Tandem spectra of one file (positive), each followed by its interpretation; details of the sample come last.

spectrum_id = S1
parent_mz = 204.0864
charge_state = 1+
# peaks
56.965 / 28
60.045 / 32 "C2H6NO+ loss of C6H8O4"
69.034 / 12 "C4H5O+ loss of C4H9NO4"
70.065 / 8 "C4H8N+ loss of C4H6O5"
72.081 / 12 "C4H10N+ loss of C4H4O5"
73.029 / 12 "C3H5O2+ loss of C5H9NO3"
84.045 / 60 "C4H6NO+ loss of C4H8O4"
84.081 / 9 "C5H10N+ loss of C3H4O5"
84.960 / 57
85.029 / 7 "C4H5O2+ loss of C4H9NO3"
86.097 / 100 "C5H12N+ loss of C3H2O5"
87.100 / 12
95.049 / 8 "C6H7O+ loss of C2H7NO4"
97.028 / 23 "C5H5O2+ loss of C3H9NO3"
98.975 / 15
102.970 / 10
103.039 / 17 "C4H7O3+ loss of C4H7NO2"
110.060 / 13 "C6H8NO+ loss of C2H6O4"
116.071 / 8 "C5H10NO2+ loss of C3H4O3"
116.986 / 12
126.044 / 18
126.055 / 96 "C6H8NO2+ loss of C2H6O3"
128.951 / 8
128.986 / 8
134.974 / 8
138.055 / 13 "C7H8NO2+ loss of CH6O3"
144.066 / 14 "C6H10NO3+ loss of C2H4O2"
152.071 / 54
158.118 / 17
163.072 / 7
171.063 / 74
172.067 / 7
175.028 / 7
179.000 / 9
186.076 / 11 "C8H12NO4+ loss of H2O"
191.942 / 9
$$$$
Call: Composition C8H14NO5+; not identified further. Retention 29 s.
Candidates, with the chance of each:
N-Acetyl-D-Mannosamine, CC(=O)NC(C=O)C(O)C(O)C(O)CO as [M+H-H2O]+ (0.07)
CC(=O)NC1C(O)C(O)C(O)C2OC12 as [M+H]+ (0.04)
2-Acetamidoglucal, CC(=O)NC1=COC(CO)C(O)C1O as [M+H]+ (0.04)
none of these (0.85)

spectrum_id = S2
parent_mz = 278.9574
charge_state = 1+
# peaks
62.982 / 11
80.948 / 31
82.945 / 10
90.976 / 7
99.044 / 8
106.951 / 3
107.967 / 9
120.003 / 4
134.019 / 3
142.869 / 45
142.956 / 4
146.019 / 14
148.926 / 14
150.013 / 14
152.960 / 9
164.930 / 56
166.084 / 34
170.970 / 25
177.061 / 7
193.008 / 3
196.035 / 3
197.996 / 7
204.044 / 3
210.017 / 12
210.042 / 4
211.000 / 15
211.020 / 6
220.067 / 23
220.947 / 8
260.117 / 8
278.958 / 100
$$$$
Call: No confident match or formula. Retention 16 s.

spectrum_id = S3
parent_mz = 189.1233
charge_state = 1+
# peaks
56.965 / 8
72.081 / 100 "C4H10N+ loss of C4H7NO3"
73.084 / 4
84.081 / 4 "C5H10N+ loss of C3H7NO3"
84.960 / 7
86.097 / 18 "C5H12N+ loss of C3H5NO3"
98.975 / 4
100.076 / 39 "C5H10NO+ loss of C3H7NO2"
117.102 / 6 "C5H13N2O+ loss of C3H4O2"
118.086 / 62 "C5H12NO2+ loss of C3H5NO"
143.118 / 17 "C7H15N2O+ loss of CH2O2"
144.102 / 5 "C7H14NO2+ loss of CH3NO"
161.012 / 8
171.063 / 8
171.149 / 16
174.985 / 9
189.122 / 5 "C8H17N2O3+ precursor"
$$$$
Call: Ion C8H17N2O3+, likely [M+H]+ of C8H16N2O3; structure open. Retention 23 s.
Candidates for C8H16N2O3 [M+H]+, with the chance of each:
Ala-Val, CC(N)C(=O)NC(C(=O)O)C(C)C (0.22)
Val-L-Ala, CC(NC(=O)C(N)C(C)C)C(=O)O (0.06)
none of these (0.72)

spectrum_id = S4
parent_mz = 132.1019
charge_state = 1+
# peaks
58.066 / 13 "C3H8N+ loss of C3H6O2"
59.073 / 13
68.050 / 2 "C4H6N+ loss of C2H8O2"
69.070 / 2 "C5H9+ loss of CH5NO2"
72.081 / 2 "C4H10N+ loss of C2H4O2"
86.060 / 6 "C4H8NO+ loss of C2H6O"
86.096 / 29 "C5H12N+ loss of CH2O2"
87.100 / 1
90.055 / 13 "C3H8NO2+ loss of C3H6"
90.903 / 1
114.091 / 4 "C6H12NO+ loss of H2O"
132.102 / 100 "C6H14NO2+ precursor"
$$$$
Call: Ion C6H14NO2+, likely [M+H]+ of C6H13NO2; structure open. Retention 15 s.

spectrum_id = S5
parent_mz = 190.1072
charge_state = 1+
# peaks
55.055 / 10 "C4H7+ loss of C4H9NO4"
56.965 / 19
60.081 / 8 "C3H10N+ loss of C5H6O4"
72.081 / 100 "C4H10N+ loss of C4H6O4"
73.084 / 8
74.060 / 10 "C3H8NO+ loss of C5H8O3"
84.045 / 11 "C4H6NO+ loss of C4H10O3"
84.081 / 46 "C5H10N+ loss of C3H6O4"
84.960 / 7
87.044 / 9 "C4H7O2+ loss of C4H9NO2"
101.060 / 12 "C5H9O2+ loss of C3H7NO2"
103.024 / 15
104.025 / 6
105.003 / 7
105.935 / 6
105.963 / 27
119.002 / 17
121.035 / 6
125.003 / 10
126.091 / 48 "C7H12NO+ loss of CH2O2 + H2O"
128.951 / 21
129.102 / 12
130.050 / 29 "C5H8NO3+ loss of C3H8O"
130.086 / 22 "C6H12NO2+ loss of C2H4O2"
131.019 / 10
137.012 / 8
144.102 / 18 "C7H14NO2+ loss of CH2O2"
146.961 / 16
163.028 / 42
172.097 / 8 "C8H14NO3+ loss of H2O"
174.985 / 6
179.040 / 9
181.038 / 10
184.997 / 22
185.030 / 12
190.107 / 12 "C8H16NO4+ precursor"
$$$$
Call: Composition C8H16NO4+; not identified further. Retention 20 s.

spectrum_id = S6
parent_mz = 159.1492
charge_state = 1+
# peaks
60.081 / 5 "C3H10N+ loss of C5H9NO"
86.060 / 13 "C4H8NO+ loss of C4H11N"
86.096 / 100 "C5H12N+ loss of C3H7NO"
101.060 / 9
103.123 / 5 "C5H15N2+ loss of C3H4O"
113.964 / 10
127.037 / 4
142.123 / 47 "C8H16NO+ loss of NH3"
159.149 / 42 "C8H19N2O+ precursor"
$$$$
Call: Neutral formula C8H18N2O ([M+H]+); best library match C3:0 Cadaverine, SMILES CCC(=O)NCCCCCN. Retention 22 s.

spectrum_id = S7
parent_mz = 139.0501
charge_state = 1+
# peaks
74.097 / 5
93.045 / 10 "C5H5N2+ loss of CH2O2"
95.060 / 17 "C5H7N2+ loss of CO2"
121.040 / 83 "C6H5N2O+ loss of H2O"
139.050 / 100 "C6H7N2O2+ precursor"
$$$$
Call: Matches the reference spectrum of Urocanic acid. Formula C6H6N2O2, ion [M+H]+, structure OC(=O)C=Cc1c[nH]cn1. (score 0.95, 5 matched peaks). Retention 18 s.

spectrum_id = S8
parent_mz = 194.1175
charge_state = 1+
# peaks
58.066 / 15 "C3H8N+ loss of C8H8O2"
70.065 / 2 "C4H8N+ loss of C7H8O2"
84.960 / 4
89.060 / 12
98.060 / 17 "C5H8NO+ loss of C6H8O"
98.096 / 3 "C6H12N+ loss of C5H4O2"
107.049 / 3 "C7H7O+ loss of C4H9NO"
126.055 / 2 "C6H8NO2+ loss of C5H8"
133.086 / 3
135.044 / 51 "C8H7O2+ loss of C3H9N"
152.071 / 6 "C8H10NO2+ loss of C3H6"
153.027 / 7
168.975 / 3
169.023 / 2
170.974 / 2
171.038 / 10
182.935 / 2
184.969 / 4
191.941 / 10
194.118 / 100 "C11H16NO2+ precursor"
$$$$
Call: Composition C11H16NO2+; not identified further. Retention 8 s.
Candidates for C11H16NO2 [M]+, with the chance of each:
C[N+](C)(C)CC(=O)c1ccc(O)cc1 (in silico) (0.06)
(4-carboxyphenyl)methyl-trimethylazanium, C[N+](C)(C)Cc1ccc(C(=O)O)cc1 (0.04)
none of these (0.90)

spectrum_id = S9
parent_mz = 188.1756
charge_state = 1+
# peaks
56.965 / 4
72.081 / 100 "C4H10N+ loss of C5H12N2O"
84.960 / 7
86.097 / 22 "C5H12N+ loss of C4H10N2O"
100.076 / 78 "C5H10NO+ loss of C4H12N2"
114.091 / 5 "C6H12NO+ loss of C3H10N2"
117.102 / 12 "C5H13N2O+ loss of C4H9N"
118.086 / 13
128.107 / 7
142.123 / 6
146.081 / 4
171.149 / 34 "C9H19N2O+ loss of NH3"
174.985 / 5
188.176 / 25 "C9H22N3O+ precursor"
$$$$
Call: [M+H]+ of C9H21N3O. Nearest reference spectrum N1-Acetylspermidine, CC(=O)NCCCNCCCCN; the fit is partial, so an isomer is as likely. Retention 25 s.

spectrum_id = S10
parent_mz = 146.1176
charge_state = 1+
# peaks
60.081 / 47 "C3H10N+ loss of C4H6O2"
87.044 / 87 "C4H7O2+ loss of C3H9N"
146.118 / 100 "C7H16NO2+ precursor"
$$$$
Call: Composition C7H16NO2+; not identified further. Retention 16 s.

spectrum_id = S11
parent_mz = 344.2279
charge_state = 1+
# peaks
87.044 / 5 "C4H7O2+"
89.060 / 100 "C4H9O2+"
110.071 / 5
133.086 / 69
136.048 / 6
152.071 / 12 "C8H10NO2+ loss of C6H24O6"
156.077 / 6
162.050 / 5
177.112 / 15 "C8H17O4+ loss of C6H17NO4"
231.084 / 11
320.938 / 5
327.201 / 28 "C14H31O8+ loss of NH3"
$$$$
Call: [M+NH4]+ of C14H30O8: heptaethylene glycol, OCCOCCOCCOCCOCCOCCOCCO. Retention 20 s.
Candidates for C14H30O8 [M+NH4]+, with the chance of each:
heptaethylene glycol, OCCOCCOCCOCCOCCOCCOCCO (0.93)
none of these (0.07)

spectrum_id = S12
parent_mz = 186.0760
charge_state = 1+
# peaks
55.935 / 15
60.045 / 4 "C2H6NO+ loss of C6H6O3"
84.044 / 34 "C4H6NO+ loss of C4H6O3"
84.960 / 28
86.096 / 6 "C5H12N+ loss of C3O4"
90.948 / 9
96.044 / 5 "C5H6NO+ loss of C3H6O3"
98.060 / 12 "C5H8NO+ loss of C3H4O3"
102.970 / 7
105.935 / 9
113.964 / 7
114.055 / 4 "C5H8NO2+ loss of C3H4O2"
119.975 / 6
123.945 / 11
124.039 / 14 "C6H6NO2+ loss of C2H6O2"
126.055 / 100 "C6H8NO2+ loss of C2H4O2"
128.107 / 8
128.951 / 8
135.945 / 5
140.143 / 9
144.066 / 28 "C6H10NO3+ loss of C2H2O"
145.134 / 9
146.961 / 7
163.940 / 17
168.065 / 9 "C8H10NO3+ loss of H2O"
168.138 / 8
169.944 / 5
181.951 / 9
186.076 / 14 "C8H12NO4+ precursor"
$$$$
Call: Composition C8H12NO4+; not identified further. Retention 7 s.
Candidates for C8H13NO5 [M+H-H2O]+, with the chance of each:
CC(=O)NC1C2OCC(O2)C(O)C1O (0.17)
none of these (0.83)

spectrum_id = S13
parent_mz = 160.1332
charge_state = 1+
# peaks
55.055 / 9 "C4H7+ loss of C4H11NO2"
60.081 / 28 "C3H10N+ loss of C5H8O2"
83.049 / 6 "C5H7O+ loss of C3H11NO"
101.060 / 46 "C5H9O2+ loss of C3H9N"
116.047 / 12
160.133 / 100 "C8H18NO2+ precursor"
$$$$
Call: Composition C8H18NO2+; not identified further. Retention 17 s.

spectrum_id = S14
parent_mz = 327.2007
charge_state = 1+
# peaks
87.044 / 4 "C4H7O2+"
89.060 / 100 "C4H9O2+"
133.086 / 50
177.112 / 9 "C8H17O4+ loss of C6H14O4"
263.905 / 14
283.174 / 6
304.901 / 7
327.200 / 5 "C14H31O8+ precursor"
$$$$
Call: [M+H]+ of C14H30O8: heptaethylene glycol, OCCOCCOCCOCCOCCOCCOCCO. Retention 7 s.
Candidates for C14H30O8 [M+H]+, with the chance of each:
heptaethylene glycol, OCCOCCOCCOCCOCCOCCOCCO (0.97)
none of these (0.03)

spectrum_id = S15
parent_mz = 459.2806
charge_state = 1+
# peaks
73.029 / 10 "C3H5O2+"
87.044 / 4 "C4H7O2+"
89.060 / 100 "C4H9O2+"
133.086 / 50
177.112 / 14 "C8H17O4+"
$$$$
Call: [M+H]+ of C20H42O11: decaethylene glycol, OCCOCCOCCOCCOCCOCCOCCOCCOCCOCCO. Retention 10 s.
Candidates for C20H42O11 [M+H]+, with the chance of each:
decaethylene glycol, OCCOCCOCCOCCOCCOCCOCCOCCOCCOCCO (0.92)
none of these (0.08)

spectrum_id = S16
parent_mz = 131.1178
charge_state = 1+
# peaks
69.070 / 6
72.045 / 12 "C3H6NO+ loss of C3H9N"
72.081 / 49 "C4H10N+ loss of C2H5NO"
84.081 / 8 "C5H10N+ loss of CH5NO"
86.097 / 58 "C5H12N+ loss of CH3NO"
90.055 / 9
114.091 / 100 "C6H12NO+ loss of NH3"
131.118 / 12 "C6H15N2O+ precursor"
$$$$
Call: C6H14N2O, seen as [M+H]+. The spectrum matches N-acetylputrescine, CC(=O)NCCCCN (MSI level 2). Retention 18 s.

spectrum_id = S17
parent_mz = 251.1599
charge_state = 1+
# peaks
70.065 / 13 "C4H8N+ loss of C6H15NO5"
72.081 / 100 "C4H10N+ loss of C6H13NO5"
84.081 / 7 "C5H10N+ loss of C5H13NO5"
89.107 / 6 "C4H13N2+ loss of C6H10O5"
114.091 / 7 "C6H12NO+ loss of C4H11NO4"
198.112 / 39 "C10H16NO3+ loss of 2 H2O + NH3"
215.139 / 23 "C10H19N2O3+ loss of 2 H2O"
216.123 / 31 "C10H18NO4+ loss of H2O + NH3"
233.150 / 15 "C10H21N2O4+ loss of H2O"
234.134 / 11 "C10H20NO5+ loss of NH3"
251.160 / 43 "C10H23N2O5+ precursor"
$$$$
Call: Ion C10H23N2O5+, likely [M+H]+ of C10H22N2O5; structure open. Likely class: Organooxygen compounds. Retention 21 s.
Candidates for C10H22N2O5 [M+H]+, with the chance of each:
NCCCCNCC(=O)C(O)C(O)C(O)CO (in silico) (0.05)
NCCCCNC1C(O)OC(CO)C(O)C1O (in silico) (0.04)
NCCCCNCC1(O)OC(CO)C(O)C1O (in silico) (0.04)
NCCCCNC(C=O)C(O)C(O)C(O)CO (in silico) (0.03)
none of these (0.84)

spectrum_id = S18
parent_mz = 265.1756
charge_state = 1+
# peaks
81.034 / 6 "C5H5O+ loss of C6H20N2O4"
84.081 / 100 "C5H10N+ loss of C6H15NO5"
86.097 / 77 "C5H12N+ loss of C6H13NO5"
98.097 / 5 "C6H12N+ loss of C5H13NO5"
103.123 / 17 "C5H15N2+ loss of C6H10O5"
111.044 / 4 "C6H7O2+ loss of C5H18N2O3"
122.071 / 42
132.102 / 4 "C6H14NO2+ loss of C5H11NO3"
144.048 / 11
164.107 / 17 "C10H14NO+ loss of CH11NO4"
181.134 / 28 "C10H17N2O+ loss of CH8O4"
194.049 / 5
194.118 / 7 "C11H16NO2+ loss of H9NO3"
200.128 / 7 "C10H18NO3+ loss of CH7NO2"
200.972 / 5
212.128 / 54 "C11H18NO3+ loss of 2 H2O + NH3"
218.983 / 39
219.985 / 10
228.123 / 4
229.155 / 35 "C11H21N2O3+ loss of 2 H2O"
230.139 / 13 "C11H20NO4+ loss of H2O + NH3"
238.038 / 7
246.133 / 8
247.165 / 24 "C11H23N2O4+ loss of H2O"
256.049 / 7
265.176 / 47 "C11H25N2O5+ precursor"
$$$$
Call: Ion C11H25N2O5+, likely [M+H]+ of C11H24N2O5; structure open. Retention 22 s.
Candidates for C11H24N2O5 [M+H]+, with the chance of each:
NCCCCCNCC(=O)C(O)C(O)C(O)CO (in silico) (0.11)
NCCCCCNC(C=O)C(O)C(O)C(O)CO (in silico) (0.03)
none of these (0.86)

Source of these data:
Source: Homo sapiens
Instrument: Q Exactive
Study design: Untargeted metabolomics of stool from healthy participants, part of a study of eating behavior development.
Method: C18 RP-UHPLC, Q Exactive, positive mode
Clinical group: healthy
Extract: ethanol-water (9:1)
Material: stool
Project: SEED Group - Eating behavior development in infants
Keywords: Metabolomics
